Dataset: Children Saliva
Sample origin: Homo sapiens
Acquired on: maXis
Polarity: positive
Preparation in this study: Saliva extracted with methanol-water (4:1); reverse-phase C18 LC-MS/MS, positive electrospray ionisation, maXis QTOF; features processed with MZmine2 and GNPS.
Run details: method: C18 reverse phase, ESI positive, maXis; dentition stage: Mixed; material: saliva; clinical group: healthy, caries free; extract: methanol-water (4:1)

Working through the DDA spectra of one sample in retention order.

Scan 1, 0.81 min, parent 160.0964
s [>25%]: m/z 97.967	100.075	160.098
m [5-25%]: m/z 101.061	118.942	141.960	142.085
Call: Likely formula C7H13NO3 ([M+H]+, ion C7H14NO3+). Estimated probability 0.97.
Chance of each structure for C7H13NO3 [M+H]+: C2:0 N-Acyl 5-aminovaleric acid, CC(=O)NCCCCC(=O)O 25% | other 75%
Assigned peaks: 160.098 = C7H14NO3+ precursor | 142.085 = C7H12NO2+ | 100.075 = C5H10NO+

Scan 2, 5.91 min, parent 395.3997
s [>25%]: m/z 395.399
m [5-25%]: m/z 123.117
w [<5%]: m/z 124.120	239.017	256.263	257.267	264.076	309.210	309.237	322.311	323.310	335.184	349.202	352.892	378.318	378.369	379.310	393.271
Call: Composition C25H51N2O+; not identified further. Estimated probability 0.96.
Chance of each structure for C25H50N2O [M+H]+: N-(2,2,6,6-tetramethylpiperidin-4-yl)hexadecanamide, CCCCCCCCCCCCCCCC(=O)NC1CC(C)(C)NC(C)(C)C1 12% | CCC(C)(CC)CC(C)(C(=O)NC1CC(C)(C)NC(C)(C)C1)C(C)(CC)CC 9% | other 79%
Assigned peaks: 395.399 = C25H51N2O+ precursor | 322.311 = C21H40NO+ | 256.263 = C16H34NO+ | 123.117 = C9H15+

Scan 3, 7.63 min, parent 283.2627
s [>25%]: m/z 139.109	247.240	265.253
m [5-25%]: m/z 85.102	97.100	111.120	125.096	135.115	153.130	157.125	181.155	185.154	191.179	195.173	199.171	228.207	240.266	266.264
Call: Composition C18H35O2+; not identified further. Estimated probability 1.00.
Assigned peaks: 265.253 = C18H33O+ | 247.240 = C18H31+ | 195.173 = C13H23O+ | 185.154 = C11H21O2+ | 125.096 = C8H13O+ | 97.100 = C7H13+

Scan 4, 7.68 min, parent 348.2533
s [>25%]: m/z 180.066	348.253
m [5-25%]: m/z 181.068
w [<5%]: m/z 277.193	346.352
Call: Composition C21H34NO3+; not identified further. Estimated probability 0.94.
Assigned peaks: 348.253 = C21H34NO3+ precursor | 180.066 = C9H10NO3+

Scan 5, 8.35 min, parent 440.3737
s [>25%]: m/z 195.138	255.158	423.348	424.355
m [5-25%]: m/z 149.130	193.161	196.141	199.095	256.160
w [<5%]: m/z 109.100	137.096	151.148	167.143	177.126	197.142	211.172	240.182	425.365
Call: Composition C26H50NO4+; not identified further. Likely class: Fatty Acyls. Estimated probability 0.99.
Assigned peaks: 423.348 = C26H47O4+ | 255.158 = C14H23O4+ | 199.095 = C10H15O4+ | 195.138 = C12H19O2+
